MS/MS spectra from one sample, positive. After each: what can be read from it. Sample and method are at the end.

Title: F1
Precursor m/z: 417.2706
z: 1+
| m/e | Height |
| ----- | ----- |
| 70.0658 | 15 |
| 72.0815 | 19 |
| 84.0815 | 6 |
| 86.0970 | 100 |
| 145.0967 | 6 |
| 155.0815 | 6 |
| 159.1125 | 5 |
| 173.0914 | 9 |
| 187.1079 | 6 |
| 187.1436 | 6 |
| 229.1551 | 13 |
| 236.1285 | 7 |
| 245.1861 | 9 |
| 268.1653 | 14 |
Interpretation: Likely formula C19H36N4O6 ([M+H]+, ion C19H37N4O6+). Likely class: Polypeptides. (p = 0.96). Retention time: 2.7 min.
Annotated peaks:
  268.1653 = C13H22N3O3+
  245.1861 = C12H25N2O3+
  229.1551 = C11H21N2O3+
  187.1436 = C9H19N2O2+
  187.1079 = C8H15N2O3+
  173.0914 = C7H13N2O3+
  159.1125 = C7H15N2O2+
  155.0815 = C7H11N2O2+
  145.0967 = C6H13N2O2+
  86.0970 = C5H12N+
  84.0815 = C5H10N+
  72.0815 = C4H10N+
  70.0658 = C4H8N+
Ranked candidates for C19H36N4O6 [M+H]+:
  CCC(C)C(NC(=O)C(CC(C)C)NC(=O)C(NC(=O)C(C)N)C(C)O)C(=O)O (in silico), p=0.07
  CCC(C)C(NC(=O)C(NC(=O)C(C)N)C(C)O)C(=O)NC(CC(C)C)C(=O)O (in silico), p=0.04
  CCC(C)C(NC(=O)C(NC(=O)C(NC(=O)C(C)N)C(C)O)C(C)CC)C(=O)O (in silico), p=0.03
  something else, p=0.86

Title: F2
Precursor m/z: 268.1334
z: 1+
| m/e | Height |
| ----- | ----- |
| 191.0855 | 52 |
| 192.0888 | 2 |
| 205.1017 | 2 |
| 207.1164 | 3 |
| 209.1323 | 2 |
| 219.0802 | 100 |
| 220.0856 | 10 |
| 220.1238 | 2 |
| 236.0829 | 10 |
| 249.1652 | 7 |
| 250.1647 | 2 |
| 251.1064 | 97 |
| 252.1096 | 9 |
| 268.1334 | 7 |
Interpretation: [M+H]+, C17H17NO2, COc1c(O)cc2c3c1-c1ccccc1CC3NCC2, 1-methoxy-5,6,6a,7-tetrahydro-4H-dibenzo[de,g]quinolin-2-ol [level 2]. Retention time: 2.9 min.
Annotated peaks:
  268.1334 = C17H18NO2+ (precursor)
  251.1064 = C17H15O2+
  219.0802 = C16H11O+
  191.0855 = C15H11+

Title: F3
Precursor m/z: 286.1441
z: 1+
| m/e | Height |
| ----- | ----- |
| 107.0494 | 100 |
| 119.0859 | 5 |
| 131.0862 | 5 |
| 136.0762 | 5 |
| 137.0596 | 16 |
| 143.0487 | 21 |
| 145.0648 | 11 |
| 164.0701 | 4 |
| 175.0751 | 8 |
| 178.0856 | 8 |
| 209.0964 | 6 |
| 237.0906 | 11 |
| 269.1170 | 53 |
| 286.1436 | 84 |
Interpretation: Putatively Coclaurine (C17H19NO3, [M+H]+): COc1cc2c(cc1O)C(Cc1ccc(O)cc1)NCC2. Compound class: Organoheterocyclic compounds > Isoquinolines and derivatives. Retention time: 2.9 min.
Annotated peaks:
  286.1436 = C17H20NO3+ (precursor)
  269.1170 = C17H17O3+
  237.0906 = C16H13O2+
  209.0964 = C15H13O+
  178.0856 = C10H12NO2+ (*C1NCCc2cc(OC)c(O)cc21)
  175.0751 = C11H11O2+
  145.0648 = C10H9O+
  143.0487 = C10H7O+
  137.0596 = C8H9O2+
  107.0494 = C7H7O+ hydroxybenzyl

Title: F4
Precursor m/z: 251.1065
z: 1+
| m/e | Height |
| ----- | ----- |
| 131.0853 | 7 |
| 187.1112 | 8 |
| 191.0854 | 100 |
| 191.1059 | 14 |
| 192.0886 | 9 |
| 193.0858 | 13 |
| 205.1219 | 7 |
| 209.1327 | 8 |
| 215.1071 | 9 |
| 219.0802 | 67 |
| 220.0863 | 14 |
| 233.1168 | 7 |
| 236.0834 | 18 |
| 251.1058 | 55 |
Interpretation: Ion formula C17H15O2+; adduct and structure open. (p = 0.99). Retention time: 2.9 min.
Annotated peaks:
  251.1058 = C17H15O2+ (precursor)
  236.0834 = C16H12O2+•
  219.0802 = C16H11O+
  191.0854 = C15H11+
  131.0853 = C10H11+

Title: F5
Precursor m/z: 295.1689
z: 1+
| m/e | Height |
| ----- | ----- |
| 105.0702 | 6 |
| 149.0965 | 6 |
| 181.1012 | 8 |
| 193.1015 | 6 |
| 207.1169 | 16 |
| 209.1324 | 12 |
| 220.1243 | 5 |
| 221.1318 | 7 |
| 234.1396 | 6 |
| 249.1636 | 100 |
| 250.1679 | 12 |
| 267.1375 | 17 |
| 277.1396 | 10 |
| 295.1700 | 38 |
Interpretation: Ion formula C20H23O2+; adduct and structure open. (p = 1.00). Retention time: 2.9 min.
Annotated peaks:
  295.1700 = C20H23O2+ (precursor)
  267.1375 = C18H19O2+
  249.1636 = C19H21+
  221.1318 = C17H17+
  209.1324 = C16H17+
  207.1169 = C16H15+
  193.1015 = C15H13+
  181.1012 = C14H13+
  149.0965 = C10H13O+
  105.0702 = C8H9+

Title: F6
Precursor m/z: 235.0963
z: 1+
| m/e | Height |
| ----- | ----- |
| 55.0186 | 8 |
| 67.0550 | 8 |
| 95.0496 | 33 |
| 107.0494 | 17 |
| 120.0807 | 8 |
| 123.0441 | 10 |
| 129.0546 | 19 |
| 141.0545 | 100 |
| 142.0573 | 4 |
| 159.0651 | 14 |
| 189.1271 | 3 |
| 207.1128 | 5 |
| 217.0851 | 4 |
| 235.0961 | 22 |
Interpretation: Likely formula C13H14O4 ([M+H]+, ion C13H15O4+). (p = 0.97). Retention time: 2.9 min.
Annotated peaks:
  235.0961 = C13H15O4+ (precursor)
  159.0651 = C7H11O4+
  141.0545 = C7H9O3+
  129.0546 = C6H9O3+
  123.0441 = C7H7O2+
  107.0494 = C7H7O+
  95.0496 = C6H7O+
  67.0550 = C5H7+
  55.0186 = C3H3O+

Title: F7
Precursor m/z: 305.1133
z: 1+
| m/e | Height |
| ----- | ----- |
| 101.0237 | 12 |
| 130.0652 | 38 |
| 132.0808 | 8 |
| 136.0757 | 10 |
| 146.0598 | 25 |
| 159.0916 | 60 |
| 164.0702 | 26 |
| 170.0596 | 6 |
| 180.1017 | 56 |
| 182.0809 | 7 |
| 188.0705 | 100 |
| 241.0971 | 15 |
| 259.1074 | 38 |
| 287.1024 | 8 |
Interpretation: Level 3: C15H16N2O5 | [M+H]+ | 2-(3-carboxypropanoylamino)-3-indol-3-ylpropanoic acid or isomer | O=C(O)CCC(O)=NC(Cc1c[nH]c2ccccc12)C(=O)O. Retention time: 3.0 min.
Annotated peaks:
  287.1024 = C15H15N2O4+
  259.1074 = C14H15N2O3+
  241.0971 = C14H13N2O2+
  188.0705 = C11H10NO2+
  170.0596 = C11H8NO+
  159.0916 = C10H11N2+
  146.0598 = C9H8NO+
  132.0808 = C9H10N+
  130.0652 = C9H8N+
  101.0237 = C4H5O3+

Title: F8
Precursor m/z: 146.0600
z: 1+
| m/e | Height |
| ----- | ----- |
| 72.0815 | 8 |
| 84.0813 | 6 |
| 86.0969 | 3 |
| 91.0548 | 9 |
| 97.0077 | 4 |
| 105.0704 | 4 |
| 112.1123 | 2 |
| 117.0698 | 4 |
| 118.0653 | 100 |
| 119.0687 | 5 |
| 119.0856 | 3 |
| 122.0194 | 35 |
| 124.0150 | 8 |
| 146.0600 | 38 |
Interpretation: Ion formula C9H8NO+; adduct and structure open. Likely class: Indoles and derivatives. (p = 1.00). Retention time: 3.0 min.
Annotated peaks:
  146.0600 = C9H8NO+ (precursor)
  118.0653 = C8H8N+
  91.0548 = C7H7+

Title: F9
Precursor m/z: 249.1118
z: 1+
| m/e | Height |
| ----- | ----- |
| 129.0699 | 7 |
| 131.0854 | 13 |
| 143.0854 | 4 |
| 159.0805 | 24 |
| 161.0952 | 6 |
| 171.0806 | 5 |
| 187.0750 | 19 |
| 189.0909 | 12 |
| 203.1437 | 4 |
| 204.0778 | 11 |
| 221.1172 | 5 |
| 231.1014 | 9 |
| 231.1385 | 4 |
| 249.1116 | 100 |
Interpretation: Ion formula C14H17O4+; adduct and structure open. (p = 1.00). Retention time: 3.0 min.
Annotated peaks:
  249.1116 = C14H17O4+ (precursor)
  231.1014 = C14H15O3+
  221.1172 = C13H17O3+
  204.0778 = C12H12O3+•
  189.0909 = C12H13O2+
  187.0750 = C12H11O2+
  171.0806 = C12H11O+
  159.0805 = C11H11O+
  143.0854 = C11H11+
  131.0854 = C10H11+
  129.0699 = C10H9+

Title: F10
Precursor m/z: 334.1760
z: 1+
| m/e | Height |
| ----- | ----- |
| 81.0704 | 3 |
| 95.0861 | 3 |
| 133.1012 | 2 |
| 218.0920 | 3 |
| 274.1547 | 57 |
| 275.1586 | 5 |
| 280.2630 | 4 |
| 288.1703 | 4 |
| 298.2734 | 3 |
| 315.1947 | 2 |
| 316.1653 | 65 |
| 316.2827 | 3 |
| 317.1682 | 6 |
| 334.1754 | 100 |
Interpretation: Tentative composition C17H24N3O4+. (p = 0.54). Retention time: 3.0 min.
Annotated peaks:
  334.1754 = C17H24N3O4+ (precursor)
  316.1653 = C17H22N3O3+
  288.1703 = C16H22N3O2+
  274.1547 = C15H20N3O2+
  218.0920 = C11H12N3O2+
  81.0704 = C6H9+

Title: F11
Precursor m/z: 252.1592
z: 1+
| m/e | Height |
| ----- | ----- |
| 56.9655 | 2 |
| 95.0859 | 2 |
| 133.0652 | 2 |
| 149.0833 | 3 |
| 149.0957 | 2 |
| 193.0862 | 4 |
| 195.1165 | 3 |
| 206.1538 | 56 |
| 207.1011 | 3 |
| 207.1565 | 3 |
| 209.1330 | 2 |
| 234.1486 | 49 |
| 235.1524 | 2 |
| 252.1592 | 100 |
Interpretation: Likely formula C14H21NO3 ([M+H]+, ion C14H22NO3+). (p = 0.89). Retention time: 3.0 min.
Annotated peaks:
  252.1592 = C14H22NO3+ (precursor)
  234.1486 = C14H20NO2+
  207.1011 = C12H15O3+
  206.1538 = C13H20NO+
  193.0862 = C11H13O3+
Ranked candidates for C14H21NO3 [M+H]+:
  CC(C)CC(NCCc1ccc(O)cc1)C(=O)O, p=0.10
  8-(5-hydroxy-6-methyl-2-pyridinyl)octanoic acid, Cc1nc(CCCCCCCC(=O)O)ccc1O, p=0.06
  2-[(2-hydroxy-2-phenylethyl)amino]-4-methylpentanoic acid, CC(C)CC(NCC(O)c1ccccc1)C(=O)O, p=0.05
  something else, p=0.79

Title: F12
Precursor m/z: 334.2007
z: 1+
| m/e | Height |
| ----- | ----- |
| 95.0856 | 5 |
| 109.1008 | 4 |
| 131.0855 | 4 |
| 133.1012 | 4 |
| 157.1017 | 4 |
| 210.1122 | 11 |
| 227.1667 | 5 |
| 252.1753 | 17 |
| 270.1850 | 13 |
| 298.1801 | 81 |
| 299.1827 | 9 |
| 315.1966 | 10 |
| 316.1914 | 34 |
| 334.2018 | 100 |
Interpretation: Likely formula C19H27NO4 ([M+H]+, ion C19H28NO4+). (p = 0.77). Retention time: 3.1 min.
Annotated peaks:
  334.2018 = C19H28NO4+ (precursor)
  316.1914 = C19H26NO3+
  298.1801 = C19H24NO2+
  270.1850 = C18H24NO+
  252.1753 = C18H22N+
  210.1122 = C11H16NO3+
  157.1017 = C12H13+
  133.1012 = C10H13+
  131.0855 = C10H11+
  109.1008 = C8H13+
  95.0856 = C7H11+
Ranked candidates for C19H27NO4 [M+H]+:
  Drotebanol, COc1ccc2c(c1OC)C13CCN(C)C(C2)C1(O)CCC(O)C3, p=0.31
  something else, p=0.69

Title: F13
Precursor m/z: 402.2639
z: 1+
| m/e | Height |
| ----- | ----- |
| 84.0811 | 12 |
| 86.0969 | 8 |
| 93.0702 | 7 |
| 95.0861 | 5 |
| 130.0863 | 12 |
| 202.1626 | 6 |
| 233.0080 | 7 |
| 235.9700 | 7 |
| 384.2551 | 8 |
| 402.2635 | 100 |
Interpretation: Tentative composition C24H36NO4+. (p = 0.88). Retention time: 3.2 min.
Annotated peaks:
  402.2635 = C24H36NO4+ (precursor)
  384.2551 = C24H34NO3+
  130.0863 = C6H12NO2+
  95.0861 = C7H11+
  93.0702 = C7H9+
  86.0969 = C5H12N+
  84.0811 = C5H10N+
Ranked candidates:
  Aspochalasin E, CC1=CC2C=C(C)C(C)C3C(CC(C)C)NC(=O)C23C(=O)CC(O)C(O)C(O)CC1 as [M+H-H2O]+, p=0.17
  Aspochalasin S, CC1=CC2C=C(C)C(C)C3C(CC(C)C)NC(=O)C23C(=O)CC(O)C(=O)CCC1 as [M+H]+, p=0.11
  Flavipesine A, C=C1CCC(O)C23CCC(O)(O2)C24C(=O)NC(CC(C)C)C2C(C)C(C)=CC4C13 as [M+H]+, p=0.06
  something else, p=0.66

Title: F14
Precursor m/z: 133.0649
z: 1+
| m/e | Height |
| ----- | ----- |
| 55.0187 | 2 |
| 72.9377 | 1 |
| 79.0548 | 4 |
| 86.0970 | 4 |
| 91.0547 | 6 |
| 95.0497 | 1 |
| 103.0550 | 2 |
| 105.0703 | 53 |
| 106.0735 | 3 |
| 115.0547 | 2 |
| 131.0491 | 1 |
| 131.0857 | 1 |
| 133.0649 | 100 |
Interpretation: Ion formula C9H9O+; adduct and structure open. (p = 1.00). Retention time: 3.2 min.
Annotated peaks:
  133.0649 = C9H9O+ (precursor)
  105.0703 = C8H9+
  103.0550 = C8H7+
  91.0547 = C7H7+
  79.0548 = C6H7+
  55.0187 = C3H3O+

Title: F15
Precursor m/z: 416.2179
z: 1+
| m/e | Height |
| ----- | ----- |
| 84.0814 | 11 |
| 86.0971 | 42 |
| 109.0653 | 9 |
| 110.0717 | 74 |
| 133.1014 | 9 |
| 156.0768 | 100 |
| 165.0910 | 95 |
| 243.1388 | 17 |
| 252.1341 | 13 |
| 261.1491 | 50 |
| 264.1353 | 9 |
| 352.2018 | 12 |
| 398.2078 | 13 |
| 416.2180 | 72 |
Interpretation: Likely formula C22H29N3O5 ([M+H]+, ion C22H30N3O5+). Likely class: Carboxylic acids and derivatives. (p = 0.97). Retention time: 3.3 min.
Annotated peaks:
  416.2180 = C22H30N3O5+ (precursor)
  398.2078 = C22H28N3O4+
  352.2018 = C21H26N3O2+
  264.1353 = C13H18N3O3+
  261.1491 = C16H21O3+
  252.1341 = C12H18N3O3+
  243.1388 = C16H19O2+
  165.0910 = C10H13O2+
  156.0768 = C6H10N3O2+
  133.1014 = C10H13+
  110.0717 = C5H8N3+
  109.0653 = C7H9O+
  86.0971 = C5H12N+
  84.0814 = C5H10N+
Ranked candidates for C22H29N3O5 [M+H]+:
  Cc1c(C)c2c(c(C)c1O)CCC(C)(CCC(=O)NC(Cc1cnc[nH]1)C(=O)O)O2 (in silico), p=0.21
  something else, p=0.79

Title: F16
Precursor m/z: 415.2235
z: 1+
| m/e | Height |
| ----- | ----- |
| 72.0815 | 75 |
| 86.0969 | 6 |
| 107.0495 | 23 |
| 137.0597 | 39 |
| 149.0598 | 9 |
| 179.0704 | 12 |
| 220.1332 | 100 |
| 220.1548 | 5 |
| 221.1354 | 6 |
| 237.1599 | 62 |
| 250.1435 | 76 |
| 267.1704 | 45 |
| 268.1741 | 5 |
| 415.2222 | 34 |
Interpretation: Likely formula C23H30N2O5 ([M+H]+, ion C23H31N2O5+). Likely class: Phenols. (p = 0.99). Retention time: 3.3 min.
Annotated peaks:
  415.2222 = C23H31N2O5+ (precursor)
  267.1704 = C14H23N2O3+
  250.1435 = C14H20NO3+
  237.1599 = C13H21N2O2+
  220.1548 = C10H22NO4+
  220.1332 = C13H18NO2+
  179.0704 = C10H11O3+
  149.0598 = C9H9O2+
  137.0597 = C8H9O2+
  107.0495 = C7H7O+
  86.0969 = C5H12N+
  72.0815 = C4H10N+
Ranked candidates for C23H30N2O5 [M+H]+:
  COc1cc(CCC(=O)NCCCCNC(=O)CCc2ccc(O)cc2)ccc1O (in silico), p=0.21
  something else, p=0.79

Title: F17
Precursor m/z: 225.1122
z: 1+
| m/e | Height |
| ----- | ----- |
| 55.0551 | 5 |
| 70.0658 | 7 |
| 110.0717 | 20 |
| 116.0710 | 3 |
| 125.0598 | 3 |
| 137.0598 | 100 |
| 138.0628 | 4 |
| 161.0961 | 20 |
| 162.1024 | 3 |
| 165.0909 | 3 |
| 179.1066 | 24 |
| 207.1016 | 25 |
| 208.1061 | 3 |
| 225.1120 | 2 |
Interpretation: Likely formula C12H16O4 ([M+H]+, ion C12H17O4+). (p = 1.00). Retention time: 3.3 min.
Annotated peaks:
  225.1120 = C12H17O4+ (precursor)
  207.1016 = C12H15O3+
  179.1066 = C11H15O2+
  161.0961 = C11H13O+
  137.0598 = C8H9O2+
  55.0551 = C4H7+

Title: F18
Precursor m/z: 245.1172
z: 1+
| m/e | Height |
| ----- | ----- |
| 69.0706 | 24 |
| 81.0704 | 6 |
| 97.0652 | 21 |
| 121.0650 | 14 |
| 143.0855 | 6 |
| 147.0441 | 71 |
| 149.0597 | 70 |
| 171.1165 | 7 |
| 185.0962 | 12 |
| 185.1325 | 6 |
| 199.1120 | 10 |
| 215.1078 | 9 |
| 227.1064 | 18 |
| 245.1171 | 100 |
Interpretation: Ion formula C15H17O3+; adduct and structure open. (p = 0.99). Retention time: 3.4 min.
Annotated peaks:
  245.1171 = C15H17O3+ (precursor)
  227.1064 = C15H15O2+
  215.1078 = C14H15O2+
  199.1120 = C14H15O+
  185.0962 = C13H13O+
  171.1165 = C13H15+
  149.0597 = C9H9O2+
  147.0441 = C9H7O2+
  143.0855 = C11H11+
  121.0650 = C8H9O+
  97.0652 = C6H9O+
  81.0704 = C6H9+
  69.0706 = C5H9+

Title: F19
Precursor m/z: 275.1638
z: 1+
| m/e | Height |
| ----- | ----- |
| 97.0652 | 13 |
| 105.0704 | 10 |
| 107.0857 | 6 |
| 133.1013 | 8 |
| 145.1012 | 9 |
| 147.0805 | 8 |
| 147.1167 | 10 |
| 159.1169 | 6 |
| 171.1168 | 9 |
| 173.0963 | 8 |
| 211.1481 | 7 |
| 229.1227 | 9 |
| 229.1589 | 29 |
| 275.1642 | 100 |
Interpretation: Likely formula C17H22O3 ([M+H]+, ion C17H23O3+). (p = 0.91). Retention time: 3.4 min.
Annotated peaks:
  275.1642 = C17H23O3+ (precursor)
  229.1589 = C16H21O+
  229.1227 = C15H17O2+
  211.1481 = C16H19+
  173.0963 = C12H13O+
  171.1168 = C13H15+
  159.1169 = C12H15+
  147.1167 = C11H15+
  147.0805 = C10H11O+
  145.1012 = C11H13+
  133.1013 = C10H13+
  107.0857 = C8H11+
  105.0704 = C8H9+
  97.0652 = C6H9O+
Ranked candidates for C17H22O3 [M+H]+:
  CC12CCCC3(OC1=O)C2CC=C1CC(=O)CCC13C, p=0.19
  CC1(C(=O)O)CCCC2(C)C3=CC(=O)CCC3=CCC12, p=0.07
  CC12CCC(=O)C=C1CCC1C2=CCCC1(C)C(=O)O, p=0.06
  CC1C(=O)CCC2(C)C1=CCC1(C(=O)O)CCCC=C21, p=0.05
  something else, p=0.63

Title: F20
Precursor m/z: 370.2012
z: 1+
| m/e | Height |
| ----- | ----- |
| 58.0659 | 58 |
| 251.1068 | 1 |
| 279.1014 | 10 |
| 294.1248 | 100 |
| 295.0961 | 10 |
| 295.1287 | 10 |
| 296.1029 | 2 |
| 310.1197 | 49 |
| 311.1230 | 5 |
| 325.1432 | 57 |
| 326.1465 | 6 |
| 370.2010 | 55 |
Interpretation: Likely formula C22H28NO4 ([M]+, ion C22H28NO4+). (p = 0.71). Retention time: 3.4 min.
Annotated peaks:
  370.2010 = C22H28NO4+ (precursor)
  325.1432 = C20H21O4+
  310.1197 = C19H18O4+•
  294.1248 = C19H18O3+•
  58.0659 = C3H8N+
Ranked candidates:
  COc1cc2ccc3c(CCN(C)C)cc(OC)c(OC)c3c2cc1OC as [M+H]+, p=0.07
  N-Methylglaucine, COc1cc2c(cc1OC)-c1c(OC)c(OC)cc3c1C(C2)[N+](C)(C)CC3 as [M]+, p=0.06
  O,O'-Dimethylmagnoflorine, COc1ccc2c(c1OC)-c1c(OC)c(OC)cc3c1C(C2)[N+](C)(C)CC3 as [M]+, p=0.04
  something else, p=0.83

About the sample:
Organism: Rattus norvegicus
MS platform: Q Exactive
This injection: latitude and longitude as deposited: 42.06 N, 87.67 W; method: C18 reverse phase, positive mode, Q Exactive; material: feces; extract: methanol-water methanol-water (1:1); treatment: control diet; time: time point 2; strain: Sprague Dawley
Study: ONR Primary - Stool and Plasma
